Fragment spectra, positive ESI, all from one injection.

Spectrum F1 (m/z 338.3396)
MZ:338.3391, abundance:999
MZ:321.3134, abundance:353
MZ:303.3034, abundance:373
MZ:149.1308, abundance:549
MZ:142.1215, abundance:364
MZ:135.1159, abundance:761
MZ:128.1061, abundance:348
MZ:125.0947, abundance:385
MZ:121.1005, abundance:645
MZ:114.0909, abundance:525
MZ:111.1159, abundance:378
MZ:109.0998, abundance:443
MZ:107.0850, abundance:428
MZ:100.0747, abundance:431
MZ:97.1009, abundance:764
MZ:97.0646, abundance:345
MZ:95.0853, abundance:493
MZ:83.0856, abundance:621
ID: Ion formula probably C22H44NO+. Elutes at 9.2 min.
Peaks:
- 83.0856 = C6H11+
- 95.0853 = C7H11+
- 97.0646 = C6H9O+
- 97.1009 = C7H13+
- 100.0747 = C5H10NO+
- 107.0850 = C8H11+
- 109.0998 = C8H13+
- 111.1159 = C8H15+
- 114.0909 = C6H12NO+
- 121.1005 = C9H13+
- 125.0947 = C8H13O+
- 128.1061 = C7H14NO+
- 135.1159 = C10H15+
- 142.1215 = C8H16NO+ (C14H28 lost)
- 303.3034 = C22H39+ (H2O + NH3 lost)
- 321.3134 = C22H41O+ (NH3 lost)
- 338.3391 = C22H44NO+ (precursor)

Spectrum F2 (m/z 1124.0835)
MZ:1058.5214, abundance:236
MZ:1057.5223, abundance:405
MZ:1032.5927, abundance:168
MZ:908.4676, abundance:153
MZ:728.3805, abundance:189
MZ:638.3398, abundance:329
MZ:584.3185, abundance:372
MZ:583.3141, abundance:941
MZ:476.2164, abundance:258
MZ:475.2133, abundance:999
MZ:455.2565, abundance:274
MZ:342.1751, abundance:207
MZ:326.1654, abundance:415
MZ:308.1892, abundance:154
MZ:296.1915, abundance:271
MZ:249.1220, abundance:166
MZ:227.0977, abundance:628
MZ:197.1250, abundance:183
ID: Unknown. Elutes at 4.7 min.

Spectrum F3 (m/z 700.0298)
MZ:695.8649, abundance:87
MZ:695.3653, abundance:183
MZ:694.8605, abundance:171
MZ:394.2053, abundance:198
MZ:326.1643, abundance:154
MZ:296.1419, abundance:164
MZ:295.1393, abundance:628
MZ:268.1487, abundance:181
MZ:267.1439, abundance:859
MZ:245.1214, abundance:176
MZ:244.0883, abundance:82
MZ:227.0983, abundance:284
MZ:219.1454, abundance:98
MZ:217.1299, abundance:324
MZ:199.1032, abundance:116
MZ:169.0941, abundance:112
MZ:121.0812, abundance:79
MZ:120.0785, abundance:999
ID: No confident match or formula. Elutes at 4.3 min.

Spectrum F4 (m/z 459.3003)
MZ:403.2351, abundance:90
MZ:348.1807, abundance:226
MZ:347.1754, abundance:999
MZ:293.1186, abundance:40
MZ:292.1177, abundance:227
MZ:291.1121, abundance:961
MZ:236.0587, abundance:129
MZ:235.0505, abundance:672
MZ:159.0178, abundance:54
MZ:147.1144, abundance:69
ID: C28H44O3P+; most likely C28H43O3P as [M+H]+. No structure assigned. Elutes at 9.4 min.
Peaks:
- 235.0505 = C12H12O3P+
- 236.0587 = C12H13O3P+•
- 291.1121 = C16H20O3P+ (C12H24 lost)
- 347.1754 = C20H28O3P+ (C8H16 lost)
Chance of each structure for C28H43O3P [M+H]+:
- bis(2,4-ditert-butylphenyl) hydrogen phosphite, CC(C)(C)c1ccc(OP(O)Oc2ccc(C(C)(C)C)cc2C(C)(C)C)c(C(C)(C)C)c1, p=0.49
- bis(3,5-ditert-butylphenyl) hydrogen phosphite, CC(C)(C)c1cc(OP(O)Oc2cc(C(C)(C)C)cc(C(C)(C)C)c2)cc(C(C)(C)C)c1, p=0.03
- bis(3,4-ditert-butylphenyl) hydrogen phosphite, CC(C)(C)c1ccc(OP(O)Oc2ccc(C(C)(C)C)c(C(C)(C)C)c2)cc1C(C)(C)C, p=0.03
- none of these, p=0.45

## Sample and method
Source: Mus musculus
Instrument: impact
Study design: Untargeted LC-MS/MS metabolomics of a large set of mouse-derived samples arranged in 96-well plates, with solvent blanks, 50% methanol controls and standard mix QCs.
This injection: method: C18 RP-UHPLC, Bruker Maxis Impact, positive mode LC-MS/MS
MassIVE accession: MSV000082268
